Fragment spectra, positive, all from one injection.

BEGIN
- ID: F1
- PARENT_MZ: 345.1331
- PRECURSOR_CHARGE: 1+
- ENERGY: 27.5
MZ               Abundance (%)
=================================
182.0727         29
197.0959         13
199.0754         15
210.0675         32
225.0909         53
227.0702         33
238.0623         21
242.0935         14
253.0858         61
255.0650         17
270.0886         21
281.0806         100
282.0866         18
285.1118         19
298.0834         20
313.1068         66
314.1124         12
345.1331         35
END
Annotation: Likely formula C19H20O6 ([M+H]+, ion C19H21O6+). Confidence 0.84.
Peaks:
  182.0727 = C13H10O+•
  197.0959 = C14H13O+
  199.0754 = C13H11O2+
  210.0675 = C14H10O2+•
  225.0909 = C15H13O2+
  227.0702 = C14H11O3+
  238.0623 = C15H10O3+•
  242.0935 = C15H14O3+•
  253.0858 = C16H13O3+
  255.0650 = C15H11O4+
  270.0886 = C16H14O4+•
  281.0806 = C17H13O4+
  285.1118 = C17H17O4+
  298.0834 = C17H14O5+•
  313.1068 = C18H17O5+
  345.1331 = C19H21O6+ (precursor)

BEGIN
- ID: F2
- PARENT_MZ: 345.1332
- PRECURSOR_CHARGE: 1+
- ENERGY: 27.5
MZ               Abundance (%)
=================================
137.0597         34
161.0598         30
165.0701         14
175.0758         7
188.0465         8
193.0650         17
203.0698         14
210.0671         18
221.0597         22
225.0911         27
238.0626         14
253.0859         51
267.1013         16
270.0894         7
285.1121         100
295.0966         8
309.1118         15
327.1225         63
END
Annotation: Likely formula C19H20O6 ([M+H]+, ion C19H21O6+). Confidence 0.81.
Peaks:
  137.0597 = C8H9O2+
  161.0598 = C10H9O2+
  165.0701 = C13H9+
  175.0758 = C11H11O2+
  193.0650 = C14H9O+
  203.0698 = C12H11O3+
  210.0671 = C14H10O2+•
  225.0911 = C15H13O2+
  238.0626 = C15H10O3+•
  253.0859 = C16H13O3+
  267.1013 = C17H15O3+
  285.1121 = C17H17O4+
  295.0966 = C18H15O4+
  309.1118 = C19H17O4+
  327.1225 = C19H19O5+

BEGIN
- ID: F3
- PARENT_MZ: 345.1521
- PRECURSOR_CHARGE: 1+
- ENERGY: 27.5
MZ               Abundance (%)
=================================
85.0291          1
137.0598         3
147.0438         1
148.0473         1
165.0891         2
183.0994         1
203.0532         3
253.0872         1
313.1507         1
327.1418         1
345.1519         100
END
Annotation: Likely formula C14H26O8 ([M+Na]+, ion C14H26NaO8+). Confidence 0.97.
Peaks:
  85.0291 = C4H5O2+
  137.0598 = C8H9O2+
  147.0438 = C9H7O2+
  165.0891 = C8H14NaO2+
  183.0994 = C8H16NaO3+
  203.0532 = C6H12NaO6+
  327.1418 = C14H24NaO7+
  345.1519 = C14H26NaO8+ (precursor)

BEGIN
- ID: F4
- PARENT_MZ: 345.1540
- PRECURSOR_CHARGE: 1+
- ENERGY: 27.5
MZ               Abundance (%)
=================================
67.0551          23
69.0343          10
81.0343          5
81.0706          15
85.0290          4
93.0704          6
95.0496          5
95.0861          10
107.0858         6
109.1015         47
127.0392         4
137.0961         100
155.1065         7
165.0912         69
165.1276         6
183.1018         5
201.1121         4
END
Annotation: The ion is C16H25O8+. Confidence 0.98.
Peaks:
  67.0551 = C5H7+
  69.0343 = C4H5O+
  81.0343 = C5H5O+
  81.0706 = C6H9+
  85.0290 = C4H5O2+
  93.0704 = C7H9+
  95.0496 = C6H7O+
  95.0861 = C7H11+
  107.0858 = C8H11+
  109.1015 = C8H13+
  127.0392 = C6H7O3+
  137.0961 = C9H13O+
  155.1065 = C9H15O2+
  165.0912 = C10H13O2+
  165.1276 = C11H17O+
  183.1018 = C10H15O3+
  201.1121 = C10H17O4+

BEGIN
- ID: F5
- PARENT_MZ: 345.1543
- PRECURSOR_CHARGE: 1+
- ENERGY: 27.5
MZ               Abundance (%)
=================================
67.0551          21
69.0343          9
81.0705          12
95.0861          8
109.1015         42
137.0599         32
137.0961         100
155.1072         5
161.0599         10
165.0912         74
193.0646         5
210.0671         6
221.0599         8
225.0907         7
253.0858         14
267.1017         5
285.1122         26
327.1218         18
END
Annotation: The ion is C16H25O8+. Confidence 0.98.
Peaks:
  67.0551 = C5H7+
  69.0343 = C4H5O+
  81.0705 = C6H9+
  95.0861 = C7H11+
  109.1015 = C8H13+
  137.0599 = C8H9O2+
  137.0961 = C9H13O+
  155.1072 = C9H15O2+
  161.0599 = C10H9O2+
  165.0912 = C10H13O2+
  225.0907 = C15H13O2+

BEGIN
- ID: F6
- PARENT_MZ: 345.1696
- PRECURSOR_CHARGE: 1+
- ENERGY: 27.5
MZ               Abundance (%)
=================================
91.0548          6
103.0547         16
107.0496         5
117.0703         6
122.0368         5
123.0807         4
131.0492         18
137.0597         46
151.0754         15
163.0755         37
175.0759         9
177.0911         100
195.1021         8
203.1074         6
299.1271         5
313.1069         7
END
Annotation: The ion is C20H25O5+. Confidence 1.00.
Peaks:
  91.0548 = C7H7+
  103.0547 = C8H7+
  107.0496 = C7H7O+
  117.0703 = C9H9+
  123.0807 = C8H11O+
  131.0492 = C9H7O+
  137.0597 = C8H9O2+
  151.0754 = C9H11O2+
  163.0755 = C10H11O2+
  175.0759 = C11H11O2+
  177.0911 = C11H13O2+
  195.1021 = C11H15O3+
  203.1074 = C13H15O2+

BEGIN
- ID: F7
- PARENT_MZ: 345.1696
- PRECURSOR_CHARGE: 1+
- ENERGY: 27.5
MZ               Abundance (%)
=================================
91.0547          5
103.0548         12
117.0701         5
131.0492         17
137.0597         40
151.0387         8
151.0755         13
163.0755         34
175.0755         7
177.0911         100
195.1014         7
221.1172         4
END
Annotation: The ion is C20H25O5+. Confidence 1.00.
Peaks:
  91.0547 = C7H7+
  103.0548 = C8H7+
  117.0701 = C9H9+
  131.0492 = C9H7O+
  137.0597 = C8H9O2+
  151.0387 = C8H7O3+
  151.0755 = C9H11O2+
  163.0755 = C10H11O2+
  175.0755 = C11H11O2+
  177.0911 = C11H13O2+
  195.1014 = C11H15O3+
  221.1172 = C13H17O3+

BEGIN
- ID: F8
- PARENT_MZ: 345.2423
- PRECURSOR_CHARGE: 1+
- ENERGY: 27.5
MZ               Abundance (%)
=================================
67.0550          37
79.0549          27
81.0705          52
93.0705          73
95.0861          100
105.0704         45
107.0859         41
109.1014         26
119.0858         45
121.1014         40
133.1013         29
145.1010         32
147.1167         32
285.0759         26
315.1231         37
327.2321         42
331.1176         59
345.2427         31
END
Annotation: The ion is C22H33O3+. Confidence 1.00.
Peaks:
  67.0550 = C5H7+
  79.0549 = C6H7+
  81.0705 = C6H9+
  93.0705 = C7H9+
  95.0861 = C7H11+
  105.0704 = C8H9+
  107.0859 = C8H11+
  109.1014 = C8H13+
  119.0858 = C9H11+
  121.1014 = C9H13+
  133.1013 = C10H13+
  145.1010 = C11H13+
  147.1167 = C11H15+
  327.2321 = C22H31O2+
  345.2427 = C22H33O3+ (precursor)

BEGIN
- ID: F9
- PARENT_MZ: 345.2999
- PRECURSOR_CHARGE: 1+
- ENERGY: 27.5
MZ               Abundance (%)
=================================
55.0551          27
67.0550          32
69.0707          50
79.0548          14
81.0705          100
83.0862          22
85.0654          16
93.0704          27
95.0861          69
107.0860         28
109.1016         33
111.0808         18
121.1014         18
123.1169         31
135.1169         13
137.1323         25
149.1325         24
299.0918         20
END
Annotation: The ion is C20H41O4+. Confidence 0.92.
Peaks:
  55.0551 = C4H7+
  67.0550 = C5H7+
  69.0707 = C5H9+
  79.0548 = C6H7+
  81.0705 = C6H9+
  83.0862 = C6H11+
  85.0654 = C5H9O+
  93.0704 = C7H9+
  95.0861 = C7H11+
  107.0860 = C8H11+
  109.1016 = C8H13+
  111.0808 = C7H11O+
  121.1014 = C9H13+
  123.1169 = C9H15+
  135.1169 = C10H15+
  137.1323 = C10H17+
  149.1325 = C11H17+

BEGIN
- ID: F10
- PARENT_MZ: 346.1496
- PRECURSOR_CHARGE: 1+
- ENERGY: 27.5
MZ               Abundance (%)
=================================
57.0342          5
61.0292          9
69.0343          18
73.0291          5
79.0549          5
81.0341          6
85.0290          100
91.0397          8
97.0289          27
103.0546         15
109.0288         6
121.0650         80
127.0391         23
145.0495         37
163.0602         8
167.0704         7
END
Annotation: Likely formula C15H20O8 ([M+NH4]+, ion C15H24NO8+). Confidence 1.00.
Peaks:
  57.0342 = C3H5O+
  61.0292 = C2H5O2+
  69.0343 = C4H5O+
  73.0291 = C3H5O2+
  79.0549 = C6H7+
  81.0341 = C5H5O+
  85.0290 = C4H5O2+
  91.0397 = C3H7O3+
  97.0289 = C5H5O2+
  103.0546 = C8H7+
  109.0288 = C6H5O2+
  121.0650 = C8H9O+
  127.0391 = C6H7O3+
  145.0495 = C6H9O4+
  163.0602 = C6H11O5+
  167.0704 = C9H11O3+
Chance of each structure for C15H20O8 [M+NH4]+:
  3-phenyllactyl-glucose, O=C(OC1OC(CO)C(O)C(O)C1O)C(O)Cc1ccccc1, p=0.14
  O=C(O)C(Cc1ccccc1)OC1OC(CO)C(O)C(O)C1O (in silico), p=0.06
  O=C(O)C(COC1OC(CO)C(O)C(O)C1O)c1ccccc1, p=0.03
  none of these, p=0.77

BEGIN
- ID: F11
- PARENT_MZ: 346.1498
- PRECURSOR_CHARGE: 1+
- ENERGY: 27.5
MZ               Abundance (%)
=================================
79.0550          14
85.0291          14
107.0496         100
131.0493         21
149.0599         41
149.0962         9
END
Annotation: Likely formula C15H20O8 ([M+NH4]+, ion C15H24NO8+). Confidence 1.00.
Peaks:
  79.0550 = C6H7+
  85.0291 = C4H5O2+
  107.0496 = C7H7O+
  131.0493 = C9H7O+
  149.0599 = C9H9O2+
  149.0962 = C10H13O+

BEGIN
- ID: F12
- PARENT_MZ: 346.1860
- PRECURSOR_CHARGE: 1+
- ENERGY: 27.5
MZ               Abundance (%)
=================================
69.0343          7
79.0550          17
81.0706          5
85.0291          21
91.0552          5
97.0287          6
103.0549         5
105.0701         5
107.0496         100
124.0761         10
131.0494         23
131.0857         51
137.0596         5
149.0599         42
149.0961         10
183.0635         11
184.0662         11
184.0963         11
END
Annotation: Likely formula C16H24O7 ([M+NH4]+, ion C16H28NO7+). Confidence 0.98.
Peaks:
  69.0343 = C4H5O+
  79.0550 = C6H7+
  81.0706 = C6H9+
  85.0291 = C4H5O2+
  91.0552 = C7H7+
  97.0287 = C5H5O2+
  103.0549 = C8H7+
  105.0701 = C8H9+
  107.0496 = C7H7O+
  131.0494 = C9H7O+
  131.0857 = C10H11+
  137.0596 = C8H9O2+
  149.0599 = C9H9O2+
  149.0961 = C10H13O+
  184.0963 = C9H14NO3+
Chance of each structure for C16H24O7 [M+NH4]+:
  Rhododendrin, CC(CCc1ccc(O)cc1)OC1OC(CO)C(O)C(O)C1O, p=0.10
  CC(O)CC(OC1OC(CO)C(O)C(O)C1O)c1ccccc1 (in silico), p=0.05
  CC(CC(O)c1ccccc1)OC1OC(CO)C(O)C(O)C1O (in silico), p=0.05
  none of these, p=0.80

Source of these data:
Source given for the study: Schisandra chinensis
Mass spectrometer: Q Exactive
Study: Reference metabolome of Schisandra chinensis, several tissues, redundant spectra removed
